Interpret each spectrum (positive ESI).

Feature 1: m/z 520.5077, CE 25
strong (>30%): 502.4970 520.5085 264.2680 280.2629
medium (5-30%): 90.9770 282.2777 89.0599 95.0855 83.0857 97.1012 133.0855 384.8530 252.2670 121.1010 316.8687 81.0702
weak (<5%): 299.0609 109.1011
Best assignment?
Fragments are those of a ceramide. Mass fits Cer 18:1;O2/16:0, C34H67NO3, as [M+H-H2O]+. Retention time: 6.4 min.
Peaks: 520.5085: precursor; 502.4970: C34H64NO+; 280.2629: C18H34NO+; 264.2680: C18H34N+; 121.1010: C9H13+; 109.1011: C8H13+; 97.1012: C7H13+; 95.0855: C7H11+; 83.0857: C6H11+; 81.0702: C6H9+

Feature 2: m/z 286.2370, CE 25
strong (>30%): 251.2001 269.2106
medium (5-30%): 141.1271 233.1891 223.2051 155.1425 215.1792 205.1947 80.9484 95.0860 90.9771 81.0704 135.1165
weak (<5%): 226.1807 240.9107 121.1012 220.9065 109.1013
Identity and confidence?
C16H32NO3+; most likely C16H28O3 as [M+NH4]+. No structure assigned. Retention time: 6.4 min.
Peaks: 269.2106: C16H29O3+; 251.2001: C16H27O2+; 233.1891: C16H25O+; 226.1807: C13H24NO2+; 223.2051: C15H27O+; 215.1792: C16H23+; 205.1947: C15H25+; 155.1425: C10H19O+; 141.1271: C9H17O+; 135.1165: C10H15+; 121.1012: C9H13+; 109.1013: C8H13+; 95.0860: C7H11+; 81.0704: C6H9+

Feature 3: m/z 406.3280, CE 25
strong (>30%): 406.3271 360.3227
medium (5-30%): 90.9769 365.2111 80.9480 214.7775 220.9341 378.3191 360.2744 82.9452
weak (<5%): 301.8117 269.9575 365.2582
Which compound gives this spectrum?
Ion formula C23H45NNaO3+; adduct and structure open. Another ion of the same compound would help confirm this. Retention time: 6.5 min.
Peaks: 406.3271: precursor; 360.3227: C22H43NNaO+

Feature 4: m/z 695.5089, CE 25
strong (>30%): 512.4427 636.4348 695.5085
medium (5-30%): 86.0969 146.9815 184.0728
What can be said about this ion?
C37H73N2NaO6P+; most likely C37H73N2O6P as [M+Na]+. No structure assigned. Class: Sphingolipids. Retention time: 6.5 min.
Peaks: 695.5085: precursor; 636.4348: C34H64NNaO6P+; 512.4427: C32H59NNaO2+; 146.9815: C2H5NaO4P+; 86.0969: C5H12N+

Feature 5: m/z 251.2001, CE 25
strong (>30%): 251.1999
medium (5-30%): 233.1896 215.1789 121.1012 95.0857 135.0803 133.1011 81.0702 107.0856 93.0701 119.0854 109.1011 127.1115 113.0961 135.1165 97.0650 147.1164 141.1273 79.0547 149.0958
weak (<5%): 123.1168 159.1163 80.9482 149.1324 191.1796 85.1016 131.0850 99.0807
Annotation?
Ion formula C16H27O2+; adduct and structure open. Retention time: 6.5 min.
Peaks: 251.1999: precursor; 233.1896: C16H25O+; 215.1789: C16H23+; 191.1796: C14H23+; 149.1324: C11H17+; 149.0958: C10H13O+; 147.1164: C11H15+; 141.1273: C9H17O+; 135.1165: C10H15+; 135.0803: C9H11O+; 133.1011: C10H13+; 131.0850: C10H11+; 127.1115: C8H15O+; 123.1168: C9H15+; 121.1012: C9H13+; 119.0854: C9H11+; 113.0961: C7H13O+; 109.1011: C8H13+; 107.0856: C8H11+; 99.0807: C6H11O+; 97.0650: C6H9O+; 95.0857: C7H11+; 93.0701: C7H9+; 85.1016: C6H13+; 81.0702: C6H9+; 79.0547: C6H7+

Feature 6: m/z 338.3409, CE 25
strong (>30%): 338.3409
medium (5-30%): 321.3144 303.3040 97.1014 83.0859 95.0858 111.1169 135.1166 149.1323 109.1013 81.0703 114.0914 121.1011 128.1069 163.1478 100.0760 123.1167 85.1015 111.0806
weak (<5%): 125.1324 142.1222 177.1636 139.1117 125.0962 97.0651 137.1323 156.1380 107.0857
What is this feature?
Ion formula C22H44NO+; adduct and structure open. Retention time: 6.5 min.
Peaks: 338.3409: precursor; 321.3144: C22H41O+; 303.3040: C22H39+; 177.1636: C13H21+; 163.1478: C12H19+; 156.1380: C9H18NO+; 149.1323: C11H17+; 142.1222: C8H16NO+; 139.1117: C9H15O+; 137.1323: C10H17+; 135.1166: C10H15+; 128.1069: C7H14NO+; 125.1324: C9H17+; 125.0962: C8H13O+; 123.1167: C9H15+; 121.1011: C9H13+; 114.0914: C6H12NO+; 111.1169: C8H15+; 111.0806: C7H11O+; 109.1013: C8H13+; 107.0857: C8H11+; 100.0760: C5H10NO+; 97.1014: C7H13+; 97.0651: C6H9O+; 95.0858: C7H11+; 85.1015: C6H13+; 83.0859: C6H11+; 81.0703: C6H9+

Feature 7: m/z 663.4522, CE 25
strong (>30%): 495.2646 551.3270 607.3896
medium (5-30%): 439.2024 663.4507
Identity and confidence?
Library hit: Tris(2,4-di-tert-butylphenyl)phosphate; C42H63O4P; [M+H]+; C(C)(C)(C)c1ccc(OP(=O)(Oc2ccc(C(C)(C)C)cc2C(C)(C)C)Oc2ccc(C(C)(C)C)cc2C(C)(C)C)c(C(C)(C)C)c1. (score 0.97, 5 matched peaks). Retention time: 6.5 min.
Peaks: 663.4507: precursor; 607.3896: C38H56O4P+; 551.3270: C34H48O4P+; 495.2646: C30H40O4P+; 439.2024: C26H32O4P+

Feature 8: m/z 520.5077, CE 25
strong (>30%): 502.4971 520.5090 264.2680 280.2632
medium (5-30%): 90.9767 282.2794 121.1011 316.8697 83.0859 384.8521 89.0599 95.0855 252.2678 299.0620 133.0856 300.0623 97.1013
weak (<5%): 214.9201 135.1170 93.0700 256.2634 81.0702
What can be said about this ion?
Lipid: Cer 18:1;O2/16:0 (C34H67NO3, [M+H-H2O]+). Retention time: 6.5 min.
Peaks: 520.5090: precursor; 502.4971: C34H64NO+; 282.2794: C18H36NO+; 280.2632: C18H34NO+; 264.2680: C18H34N+; 256.2634: C16H34NO+; 252.2678: C17H34N+; 135.1170: C10H15+; 121.1011: C9H13+; 97.1013: C7H13+; 95.0855: C7H11+; 93.0700: C7H9+; 83.0859: C6H11+; 81.0702: C6H9+

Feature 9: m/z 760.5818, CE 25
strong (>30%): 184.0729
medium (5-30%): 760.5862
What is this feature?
C42H83NO8P+; most likely C42H82NO8P as [M+H]+. No structure assigned. Class: Glycerophospholipids. Retention time: 6.5 min.
Peaks: 760.5862: precursor; 184.0729: C5H15NO4P+

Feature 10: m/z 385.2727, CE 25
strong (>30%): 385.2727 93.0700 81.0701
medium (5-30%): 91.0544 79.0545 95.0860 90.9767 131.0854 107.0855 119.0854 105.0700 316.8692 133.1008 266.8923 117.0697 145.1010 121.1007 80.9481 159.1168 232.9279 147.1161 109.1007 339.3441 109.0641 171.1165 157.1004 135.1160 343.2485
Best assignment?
Ion formula C25H37O3+; adduct and structure open. Retention time: 6.6 min.
Peaks: 385.2727: precursor; 171.1165: C13H15+; 159.1168: C12H15+; 157.1004: C12H13+; 147.1161: C11H15+; 145.1010: C11H13+; 135.1160: C10H15+; 133.1008: C10H13+; 131.0854: C10H11+; 121.1007: C9H13+; 119.0854: C9H11+; 117.0697: C9H9+; 109.1007: C8H13+; 109.0641: C7H9O+; 107.0855: C8H11+; 105.0700: C8H9+; 95.0860: C7H11+; 93.0700: C7H9+; 91.0544: C7H7+; 81.0701: C6H9+; 79.0545: C6H7+

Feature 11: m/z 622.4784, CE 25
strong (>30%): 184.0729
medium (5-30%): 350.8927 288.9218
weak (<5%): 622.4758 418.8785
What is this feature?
[M+H]+ of PC O-25:0, C33H68NO7P. Retention time: 6.6 min.
Peaks: 622.4758: precursor; 184.0729: C5H15NO4P+

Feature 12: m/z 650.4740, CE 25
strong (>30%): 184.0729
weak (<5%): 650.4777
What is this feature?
Ion formula C34H69NO8P+; adduct and structure open. Retention time: 6.6 min.
Peaks: 650.4777: precursor; 184.0729: C5H15NO4P+

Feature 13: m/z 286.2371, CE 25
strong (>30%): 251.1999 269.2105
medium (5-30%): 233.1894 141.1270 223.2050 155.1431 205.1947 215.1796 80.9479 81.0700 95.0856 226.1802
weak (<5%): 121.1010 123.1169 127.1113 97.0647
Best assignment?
C16H32NO3+; most likely C16H28O3 as [M+NH4]+. No structure assigned. Retention time: 6.6 min.
Peaks: 269.2105: C16H29O3+; 251.1999: C16H27O2+; 233.1894: C16H25O+; 226.1802: C13H24NO2+; 223.2050: C15H27O+; 215.1796: C16H23+; 205.1947: C15H25+; 155.1431: C10H19O+; 141.1270: C9H17O+; 127.1113: C8H15O+; 123.1169: C9H15+; 121.1010: C9H13+; 97.0647: C6H9O+; 95.0856: C7H11+; 81.0700: C6H9+

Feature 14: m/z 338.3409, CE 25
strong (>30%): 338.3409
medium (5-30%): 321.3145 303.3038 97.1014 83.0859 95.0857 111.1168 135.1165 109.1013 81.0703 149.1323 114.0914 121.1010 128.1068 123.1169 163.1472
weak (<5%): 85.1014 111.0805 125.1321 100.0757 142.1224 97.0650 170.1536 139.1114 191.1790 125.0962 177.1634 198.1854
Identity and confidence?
C22H44NO+; most likely C22H43NO as [M+H]+. No structure assigned. Retention time: 6.6 min.
Peaks: 338.3409: precursor; 321.3145: C22H41O+; 303.3038: C22H39+; 198.1854: C12H24NO+; 177.1634: C13H21+; 170.1536: C10H20NO+; 163.1472: C12H19+; 149.1323: C11H17+; 142.1224: C8H16NO+; 139.1114: C9H15O+; 135.1165: C10H15+; 128.1068: C7H14NO+; 125.1321: C9H17+; 125.0962: C8H13O+; 123.1169: C9H15+; 121.1010: C9H13+; 114.0914: C6H12NO+; 111.1168: C8H15+; 111.0805: C7H11O+; 109.1013: C8H13+; 100.0757: C5H10NO+; 97.1014: C7H13+; 97.0650: C6H9O+; 95.0857: C7H11+; 85.1014: C6H13+; 83.0859: C6H11+; 81.0703: C6H9+

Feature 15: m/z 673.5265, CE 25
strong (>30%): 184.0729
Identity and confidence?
C37H74N2O6P+; most likely C37H73N2O6P as [M+H]+. No structure assigned. Retention time: 6.6 min.
Peaks: 184.0729: C5H15NO4P+

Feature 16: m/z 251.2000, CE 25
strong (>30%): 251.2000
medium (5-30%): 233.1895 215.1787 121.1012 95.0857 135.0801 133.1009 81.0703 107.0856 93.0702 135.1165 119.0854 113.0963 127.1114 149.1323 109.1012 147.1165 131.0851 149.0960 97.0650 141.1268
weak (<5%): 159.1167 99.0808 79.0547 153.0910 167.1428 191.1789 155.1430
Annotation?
Ion formula C16H27O2+; adduct and structure open. Retention time: 6.6 min.
Peaks: 251.2000: precursor; 233.1895: C16H25O+; 215.1787: C16H23+; 191.1789: C14H23+; 167.1428: C11H19O+; 155.1430: C10H19O+; 153.0910: C9H13O2+; 149.1323: C11H17+; 149.0960: C10H13O+; 147.1165: C11H15+; 141.1268: C9H17O+; 135.1165: C10H15+; 135.0801: C9H11O+; 133.1009: C10H13+; 131.0851: C10H11+; 127.1114: C8H15O+; 121.1012: C9H13+; 119.0854: C9H11+; 113.0963: C7H13O+; 109.1012: C8H13+; 107.0856: C8H11+; 99.0808: C6H11O+; 97.0650: C6H9O+; 95.0857: C7H11+; 93.0702: C7H9+; 81.0703: C6H9+; 79.0547: C6H7+

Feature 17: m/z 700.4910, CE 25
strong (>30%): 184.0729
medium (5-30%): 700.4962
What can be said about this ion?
PC 30:3, C38H70NO8P, [M+H]+; phosphatidylcholine by its class-specific fragments. Retention time: 6.6 min.
Peaks: 700.4962: precursor; 184.0729: C5H15NO4P+

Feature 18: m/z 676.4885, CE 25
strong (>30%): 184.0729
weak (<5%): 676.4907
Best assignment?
[M+H]+ of PC 28:1, C36H70NO8P (rule-based lipid annotation). Retention time: 6.6 min.
Peaks: 676.4907: precursor; 184.0729: C5H15NO4P+

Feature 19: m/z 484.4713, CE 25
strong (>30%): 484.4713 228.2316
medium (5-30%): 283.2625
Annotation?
Best ion formula, uncertain: C30H62NO3+. Retention time: 6.6 min.
Ranked candidates for C30H61NO3 [M+H]+: CCCCCCCCCCCCCCCC(=O)OCCN(CCO)CCCCCCCCCC (in silico): 0.10; other: 0.90
Peaks: 484.4713: precursor; 283.2625: C18H35O2+; 228.2316: C14H30NO+

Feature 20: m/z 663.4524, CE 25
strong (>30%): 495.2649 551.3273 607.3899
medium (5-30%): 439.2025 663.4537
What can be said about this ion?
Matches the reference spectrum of Tris(2,4-di-tert-butylphenyl)phosphate. Formula C42H63O4P, ion [M+H]+, structure CC(C)(C)c1ccc(OP(=O)(Oc2ccc(C(C)(C)C)cc2C(C)(C)C)Oc2ccc(C(C)(C)C)cc2C(C)(C)C)c(C(C)(C)C)c1. Compound class: Organic acids and derivatives > Organic phosphoric acids and derivatives. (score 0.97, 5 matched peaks). Retention time: 6.6 min.
Peaks: 663.4537: precursor; 607.3899: C38H56O4P+; 551.3273: C34H48O4P+; 495.2649: C30H40O4P+; 439.2025: C26H32O4P+

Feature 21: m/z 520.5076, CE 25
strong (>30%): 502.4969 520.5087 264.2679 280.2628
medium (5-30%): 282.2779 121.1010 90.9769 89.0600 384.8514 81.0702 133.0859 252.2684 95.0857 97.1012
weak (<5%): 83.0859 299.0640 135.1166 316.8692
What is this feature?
Level 3: Cer 18:1;O2/16:0 | C34H67NO3 | [M+H-H2O]+. Double-bond positions are not determined. Retention time: 6.7 min.
Peaks: 520.5087: precursor; 502.4969: C34H64NO+; 280.2628: C18H34NO+; 264.2679: C18H34N+; 252.2684: C17H34N+; 135.1166: C10H15+; 121.1010: C9H13+; 97.1012: C7H13+; 95.0857: C7H11+; 83.0859: C6H11+; 81.0702: C6H9+

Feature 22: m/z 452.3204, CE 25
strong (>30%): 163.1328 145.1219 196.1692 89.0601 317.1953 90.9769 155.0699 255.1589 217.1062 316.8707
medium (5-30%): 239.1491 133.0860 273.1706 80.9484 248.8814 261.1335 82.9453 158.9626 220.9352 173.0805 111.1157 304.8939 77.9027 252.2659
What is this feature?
Ion formula C22H46NO8+; adduct and structure open. Retention time: 6.7 min.
Peaks: 239.1491: C10H23O6+; 217.1062: C10H17O5+; 196.1692: C12H22NO+; 173.0805: C8H13O4+; 163.1328: C8H19O3+; 155.0699: C8H11O3+; 145.1219: C8H17O2+; 133.0860: C6H13O3+; 89.0601: C4H9O2+

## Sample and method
Organism or sample type: Homo sapiens
MS platform: ABI Sciex 6600 TripleTOF
Run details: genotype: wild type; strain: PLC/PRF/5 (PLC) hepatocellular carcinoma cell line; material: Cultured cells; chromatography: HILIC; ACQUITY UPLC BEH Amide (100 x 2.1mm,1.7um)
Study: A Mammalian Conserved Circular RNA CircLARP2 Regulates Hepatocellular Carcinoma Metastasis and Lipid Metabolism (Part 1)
